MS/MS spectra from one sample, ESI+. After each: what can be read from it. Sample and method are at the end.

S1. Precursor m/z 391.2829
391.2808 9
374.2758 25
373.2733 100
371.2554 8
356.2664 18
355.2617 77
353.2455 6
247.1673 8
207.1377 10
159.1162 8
Tentative: cholic acid (C24H40O5, [M+H-H2O]+), CC(CCC(=O)O)C1CCC2C3C(O)CC4CC(O)CCC4(C)C3CC(O)C12C, or a close isomer. (Steroids and steroid derivatives). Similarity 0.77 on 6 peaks. RT = 4.8 min.
Assigned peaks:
- 159.1162: C12H15+
- 207.1377: C13H19O2+ loss of C11H20O2
- 247.1673: C16H23O2+ loss of C8H16O2
- 355.2617: C24H35O2+ loss of 2 H2O
- 373.2733: C24H37O3+ loss of H2O
- 391.2808: C24H39O4+ (precursor)

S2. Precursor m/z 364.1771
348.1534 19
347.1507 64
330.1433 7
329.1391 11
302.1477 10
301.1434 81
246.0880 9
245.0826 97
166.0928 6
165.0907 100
Ion C16H30NO6S+, likely [M+NH4]+ of C16H26O6S; structure open. RT = 4.8 min.
Assigned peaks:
- 165.0907: C10H13O2+ loss of C6H17NO4S
- 245.0826: C11H17O4S+ loss of C5H13NO2
- 301.1434: C15H25O4S+ loss of CH5NO2
- 329.1391: C16H25O5S+ loss of H2O + NH3
- 347.1507: C16H27O6S+ loss of NH3

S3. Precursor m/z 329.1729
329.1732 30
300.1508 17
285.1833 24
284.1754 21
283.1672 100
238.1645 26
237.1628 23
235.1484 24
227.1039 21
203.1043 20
Composition C20H25O4+; not identified further. RT = 4.9 min.
Assigned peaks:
- 203.1043: C13H15O2+ loss of C7H10O2
- 227.1039: C15H15O2+ loss of C5H10O2
- 235.1484: C18H19+ loss of C2H6O4
- 237.1628: C18H21+ loss of C2H4O4
- 283.1672: C19H23O2+ loss of CH2O2
- 284.1754: C19H24O2+•
- 285.1833: C19H25O2+ loss of CO2
- 329.1732: C20H25O4+ (precursor)

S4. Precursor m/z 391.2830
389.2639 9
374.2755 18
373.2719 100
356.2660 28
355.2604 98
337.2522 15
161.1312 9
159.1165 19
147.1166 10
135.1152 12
Composition C24H39O4+; not identified further. Likely class: Steroids and steroid derivatives. RT = 4.9 min.
Assigned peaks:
- 135.1152: C10H15+
- 147.1166: C11H15+
- 159.1165: C12H15+
- 161.1312: C12H17+
- 337.2522: C24H33O+ loss of 3 H2O
- 355.2604: C24H35O2+ loss of 2 H2O
- 373.2719: C24H37O3+ loss of H2O

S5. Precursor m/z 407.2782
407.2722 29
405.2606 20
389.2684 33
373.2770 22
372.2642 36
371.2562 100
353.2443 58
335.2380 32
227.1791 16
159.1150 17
Composition C24H39O5+; not identified further. RT = 5.0 min.
Assigned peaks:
- 159.1150: C12H15+
- 227.1791: C17H23+ loss of C7H16O5
- 335.2380: C24H31O+ loss of H8O4
- 353.2443: C24H33O2+ loss of 3 H2O
- 371.2562: C24H35O3+ loss of 2 H2O
- 372.2642: C24H36O3+•
- 389.2684: C24H37O4+ loss of H2O

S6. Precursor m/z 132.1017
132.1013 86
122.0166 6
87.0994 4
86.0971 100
Ion C6H14NO2+, likely [M+H]+ of C6H13NO2; structure open. Likely class: Carboxylic acids and derivatives. RT = 5.3 min.
Possible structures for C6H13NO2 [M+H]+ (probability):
- Isoleucine, CCC(C)C(N)C(=O)O: 0.30
- Leucine, CC(C)CC(N)C(=O)O: 0.06
- none of these: 0.64
Assigned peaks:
- 86.0971: C5H12N+ loss of CH2O2
- 132.1013: C6H14NO2+ (precursor)

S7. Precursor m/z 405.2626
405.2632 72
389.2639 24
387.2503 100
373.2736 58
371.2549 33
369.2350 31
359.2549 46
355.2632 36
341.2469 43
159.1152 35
Composition C24H37O5+; not identified further. Likely class: Steroids and steroid derivatives. RT = 5.4 min.
Assigned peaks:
- 159.1152: C12H15+
- 341.2469: C23H33O2+ loss of CH2O2 + H2O
- 359.2549: C23H35O3+ loss of CH2O2
- 387.2503: C24H35O4+ loss of H2O
- 405.2632: C24H37O5+ (precursor)

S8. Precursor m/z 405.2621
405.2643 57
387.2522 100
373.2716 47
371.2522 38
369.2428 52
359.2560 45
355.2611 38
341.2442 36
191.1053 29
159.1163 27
Composition C24H37O5+; not identified further. RT = 5.4 min.
Assigned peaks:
- 159.1163: C12H15+
- 191.1053: C12H15O2+
- 341.2442: C23H33O2+ loss of CH2O2 + H2O
- 359.2560: C23H35O3+ loss of CH2O2
- 369.2428: C24H33O3+ loss of 2 H2O
- 387.2522: C24H35O4+ loss of H2O
- 405.2643: C24H37O5+ (precursor)

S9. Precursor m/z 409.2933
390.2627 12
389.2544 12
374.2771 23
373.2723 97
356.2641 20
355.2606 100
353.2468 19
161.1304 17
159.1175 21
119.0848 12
Composition C24H41O5+; not identified further. RT = 5.4 min.
Assigned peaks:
- 119.0848: C9H11+
- 355.2606: C24H35O2+ loss of 3 H2O
- 373.2723: C24H37O3+ loss of 2 H2O

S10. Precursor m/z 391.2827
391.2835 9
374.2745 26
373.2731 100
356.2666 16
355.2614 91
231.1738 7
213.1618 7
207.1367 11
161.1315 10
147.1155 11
Formula C24H40O5, ion [M+H-H2O]+. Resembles cholic acid (CC(CCC(=O)O)C1CCC2C3C(O)CC4CC(O)CCC4(C)C3CC(O)C12C) but not peak for peak; possibly an isomer. Compound class: Lipids and lipid-like molecules > Steroids and steroid derivatives. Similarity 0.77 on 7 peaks. RT = 5.6 min.
Assigned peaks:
- 147.1155: C11H15+
- 161.1315: C12H17+
- 207.1367: C13H19O2+ loss of C11H20O2
- 213.1618: C16H21+ loss of C8H18O4
- 355.2614: C24H35O2+ loss of 2 H2O
- 373.2731: C24H37O3+ loss of H2O
- 391.2835: C24H39O4+ (precursor)

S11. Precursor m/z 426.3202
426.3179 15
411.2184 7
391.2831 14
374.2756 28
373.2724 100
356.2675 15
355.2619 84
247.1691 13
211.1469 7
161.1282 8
[M+NH4]+ of C24H40O5. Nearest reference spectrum cholic acid, CC(CCC(=O)O)C1CCC2C3C(O)CC4CC(O)CCC4(C)C3CC(O)C12C; the fit is partial, so an isomer is as likely. Belongs to Lipids and lipid-like molecules > Steroids and steroid derivatives. RT = 5.6 min.
Assigned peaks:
- 355.2619: C24H35O2+ loss of H9NO3
- 373.2724: C24H37O3+ loss of 2 H2O + NH3
- 391.2831: C24H39O4+ loss of H2O + NH3
- 426.3179: C24H44NO5+ (precursor)

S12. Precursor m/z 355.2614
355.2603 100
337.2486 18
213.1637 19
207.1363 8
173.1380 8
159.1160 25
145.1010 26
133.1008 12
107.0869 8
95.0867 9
Composition C24H35O2+; not identified further. Likely class: Steroids and steroid derivatives. Possibly formed in the source. RT = 5.6 min.
Assigned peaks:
- 133.1008: C10H13+
- 145.1010: C11H13+
- 159.1160: C12H15+ loss of C12H20O2
- 207.1363: C13H19O2+ loss of C11H16
- 213.1637: C16H21+ loss of C8H14O2
- 337.2486: C24H33O+ loss of H2O
- 355.2603: C24H35O2+ (precursor)

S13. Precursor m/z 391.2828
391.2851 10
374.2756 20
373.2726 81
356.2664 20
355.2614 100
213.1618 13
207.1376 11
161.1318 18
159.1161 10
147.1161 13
Composition C24H39O4+; not identified further. Likely class: Steroids and steroid derivatives. RT = 5.6 min.
Assigned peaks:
- 147.1161: C11H15+
- 159.1161: C12H15+
- 161.1318: C12H17+
- 207.1376: C13H19O2+ loss of C11H20O2
- 213.1618: C16H21+ loss of C8H18O4
- 355.2614: C24H35O2+ loss of 2 H2O
- 373.2726: C24H37O3+ loss of H2O
- 391.2851: C24H39O4+ (precursor)

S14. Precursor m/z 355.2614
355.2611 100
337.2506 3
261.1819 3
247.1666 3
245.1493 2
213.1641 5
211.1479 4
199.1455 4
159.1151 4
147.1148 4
Composition C24H35O2+; not identified further. Likely class: Steroids and steroid derivatives. Possibly formed in the source. RT = 5.6 min.
Assigned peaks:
- 159.1151: C12H15+ loss of C12H20O2
- 211.1479: C16H19+ loss of C8H16O2
- 213.1641: C16H21+ loss of C8H14O2
- 247.1666: C16H23O2+ loss of C8H12
- 261.1819: C17H25O2+ loss of C7H10
- 337.2506: C24H33O+ loss of H2O
- 355.2611: C24H35O2+ (precursor)

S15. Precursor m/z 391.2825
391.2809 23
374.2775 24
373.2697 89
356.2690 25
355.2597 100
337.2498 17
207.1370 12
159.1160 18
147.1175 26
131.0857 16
Composition C24H39O4+; not identified further. Likely class: Steroids and steroid derivatives. RT = 5.7 min.
Assigned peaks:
- 131.0857: C10H11+
- 159.1160: C12H15+
- 207.1370: C13H19O2+ loss of C11H20O2
- 337.2498: C24H33O+ loss of 3 H2O
- 355.2597: C24H35O2+ loss of 2 H2O
- 356.2690: C24H36O2+•
- 373.2697: C24H37O3+ loss of H2O
- 374.2775: C24H38O3+•

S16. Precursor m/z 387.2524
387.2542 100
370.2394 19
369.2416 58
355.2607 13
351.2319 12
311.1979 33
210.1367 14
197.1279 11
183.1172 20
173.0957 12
Composition C24H35O4+; not identified further. RT = 5.8 min.
Assigned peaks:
- 173.0957: C12H13O+
- 183.1172: C14H15+
- 311.1979: C21H27O2+ loss of C3H8O2
- 351.2319: C24H31O2+ loss of 2 H2O
- 369.2416: C24H33O3+ loss of H2O
- 387.2542: C24H35O4+ (precursor)

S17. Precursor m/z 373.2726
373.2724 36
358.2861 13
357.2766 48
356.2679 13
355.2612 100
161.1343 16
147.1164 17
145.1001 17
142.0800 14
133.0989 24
Composition C24H37O3+; not identified further. Likely class: Steroids and steroid derivatives. RT = 5.8 min.
Assigned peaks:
- 145.1001: C11H13+
- 147.1164: C11H15+
- 355.2612: C24H35O2+ loss of H2O
- 356.2679: C24H36O2+•
- 373.2724: C24H37O3+ (precursor)

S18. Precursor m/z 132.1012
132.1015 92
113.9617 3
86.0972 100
Ion C6H14NO2+, likely [M+H]+ of C6H13NO2; structure open. Likely class: Carboxylic acids and derivatives. RT = 5.9 min.
Possible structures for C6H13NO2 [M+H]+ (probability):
- Leucine, CC(C)CC(N)C(=O)O: 0.46
- Isoleucine, CCC(C)C(N)C(=O)O: 0.10
- none of these: 0.44
Assigned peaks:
- 86.0972: C5H12N+ loss of CH2O2
- 132.1015: C6H14NO2+ (precursor)

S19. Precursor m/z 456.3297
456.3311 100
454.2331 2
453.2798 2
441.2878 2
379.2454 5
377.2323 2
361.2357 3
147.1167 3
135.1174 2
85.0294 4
Level 3: CAR 18:2;O2 | C25H45NO6 | [M+H]+. RT = 5.9 min.
Assigned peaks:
- 135.1174: C10H15+
- 147.1167: C11H15+
- 361.2357: C22H33O4+ loss of C3H13NO2
- 379.2454: C22H35O5+ loss of C3H11NO
- 456.3311: C25H46NO6+ (precursor)

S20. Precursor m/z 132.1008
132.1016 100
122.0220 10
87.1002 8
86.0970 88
Ion C6H14NO2+, likely [M+H]+ of C6H13NO2; structure open. Likely class: Carboxylic acids and derivatives. RT = 5.9 min.
Possible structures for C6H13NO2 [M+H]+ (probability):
- Isoleucine, CCC(C)C(N)C(=O)O: 0.30
- Leucine, CC(C)CC(N)C(=O)O: 0.04
- none of these: 0.66
Assigned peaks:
- 86.0970: C5H12N+ loss of CH2O2
- 132.1016: C6H14NO2+ (precursor)

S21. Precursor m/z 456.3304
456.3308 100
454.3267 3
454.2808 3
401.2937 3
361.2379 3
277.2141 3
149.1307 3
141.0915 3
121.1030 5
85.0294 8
Level 3: CAR 18:2;O2 | C25H45NO6 | [M+H]+. RT = 5.9 min.
Assigned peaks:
- 141.0915: C8H13O2+
- 149.1307: C11H17+
- 277.2141: C18H29O2+ loss of C7H17NO4
- 361.2379: C22H33O4+ loss of C3H13NO2
- 401.2937: C25H39NO3+•
- 456.3308: C25H46NO6+ (precursor)

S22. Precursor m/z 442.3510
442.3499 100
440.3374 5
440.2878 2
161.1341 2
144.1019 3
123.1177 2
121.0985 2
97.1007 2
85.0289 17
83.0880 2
CAR 18:1;O, C25H47NO5, [M+H]+; acylcarnitine by its class-specific fragments. RT = 6.1 min.
Assigned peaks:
- 85.0289: C4H5O2+
- 97.1007: C7H13+
- 144.1019: C7H14NO2+
- 442.3499: C25H48NO5+ (precursor)

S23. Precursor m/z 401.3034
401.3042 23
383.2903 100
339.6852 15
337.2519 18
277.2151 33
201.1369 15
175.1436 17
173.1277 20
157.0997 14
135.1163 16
Composition C26H41O3+; not identified further. RT = 6.1 min.
Assigned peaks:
- 135.1163: C10H15+
- 157.0997: C12H13+
- 277.2151: C18H29O2+ loss of C8H12O
- 337.2519: C24H33O+ loss of C2H8O2
- 383.2903: C26H39O2+ loss of H2O
- 401.3042: C26H41O3+ (precursor)

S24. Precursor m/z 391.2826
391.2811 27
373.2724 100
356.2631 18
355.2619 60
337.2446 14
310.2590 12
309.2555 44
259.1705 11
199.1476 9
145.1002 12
C24H38O4, [M+H]+: 12-Ketolithocholic acid or an isomer (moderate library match). CC(CCC(=O)O)C1CCC2C3CCC4CC(O)CCC4(C)C3CC(=O)C12C The spectrum does not separate it from 3a,7k-chenodeoxy-cholic-acid (CC(CCC(=O)O)C1CCC2C3C(=O)CC4CC(O)CCC4(C)C3CCC12C). Class: Lipids and lipid-like molecules / Steroids and steroid derivatives. RT = 6.2 min.
Assigned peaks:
- 145.1002: C11H13+
- 199.1476: C15H19+ loss of C9H20O4
- 309.2555: C23H33+ loss of CH6O4
- 355.2619: C24H35O2+ loss of 2 H2O
- 373.2724: C24H37O3+ loss of H2O
- 391.2811: C24H39O4+ (precursor)

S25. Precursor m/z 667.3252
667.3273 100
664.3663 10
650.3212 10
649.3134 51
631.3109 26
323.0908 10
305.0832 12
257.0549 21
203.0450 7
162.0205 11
Level 4: C36H44F2N4O6 | [M+H]+. RT = 6.4 min.
Assigned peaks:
- 162.0205: C2H6F2NO5+
- 631.3109: C36H41F2N4O4+ loss of 2 H2O
- 649.3134: C36H43F2N4O5+ loss of H2O
- 650.3212: C36H44F2N4O5+•
- 667.3273: C36H45F2N4O6+ (precursor)

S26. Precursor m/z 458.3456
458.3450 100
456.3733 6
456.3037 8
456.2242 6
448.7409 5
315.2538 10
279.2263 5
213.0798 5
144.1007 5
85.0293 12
Level 3: CAR 18:1;O2 | C25H47NO6 | [M+H]+. RT = 6.4 min.
Assigned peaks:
- 85.0293: C4H5O2+
- 144.1007: C7H14NO2+
- 315.2538: C18H35O4+ loss of C7H13NO2
- 458.3450: C25H48NO6+ (precursor)

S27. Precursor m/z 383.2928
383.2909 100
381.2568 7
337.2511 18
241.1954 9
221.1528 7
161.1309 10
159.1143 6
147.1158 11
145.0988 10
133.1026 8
Composition C26H39O2+; not identified further. RT = 6.5 min.
Assigned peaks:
- 147.1158: C11H15+
- 161.1309: C12H17+
- 221.1528: C14H21O2+ loss of C12H18
- 241.1954: C18H25+ loss of C8H14O2
- 337.2511: C24H33O+ loss of C2H6O
- 383.2909: C26H39O2+ (precursor)

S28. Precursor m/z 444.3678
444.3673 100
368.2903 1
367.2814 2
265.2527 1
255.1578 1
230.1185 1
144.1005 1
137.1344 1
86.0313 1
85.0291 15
acylcarnitine; CAR 18:0;O; C25H49NO5; [M+H]+. RT = 6.5 min.
Assigned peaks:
- 85.0291: C4H5O2+
- 144.1005: C7H14NO2+
- 265.2527: C18H33O+ loss of C7H17NO4
- 367.2814: C22H39O4+ loss of C3H11NO
- 444.3673: C25H50NO5+ (precursor)

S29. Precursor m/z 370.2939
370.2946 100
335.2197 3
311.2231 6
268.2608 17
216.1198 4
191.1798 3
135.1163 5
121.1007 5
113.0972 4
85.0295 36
[M+H]+ of CAR 14:1, C21H39NO4 (rule-based lipid annotation). RT = 6.6 min.
Assigned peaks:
- 121.1007: C9H13+
- 135.1163: C10H15+
- 191.1798: C14H23+ loss of C7H17NO4
- 268.2608: C17H34NO+ loss of C4H6O3
- 370.2946: C21H40NO4+ (precursor)

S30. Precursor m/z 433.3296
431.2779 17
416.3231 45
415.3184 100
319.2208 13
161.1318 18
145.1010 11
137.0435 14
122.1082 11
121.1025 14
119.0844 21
Composition C27H45O4+; not identified further. RT = 6.6 min.
Assigned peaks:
- 119.0844: C9H11+
- 145.1010: C11H13+
- 161.1318: C12H17+
- 415.3184: C27H43O3+ loss of H2O

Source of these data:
Organism: Mus musculus
MS platform: maXis
Preparation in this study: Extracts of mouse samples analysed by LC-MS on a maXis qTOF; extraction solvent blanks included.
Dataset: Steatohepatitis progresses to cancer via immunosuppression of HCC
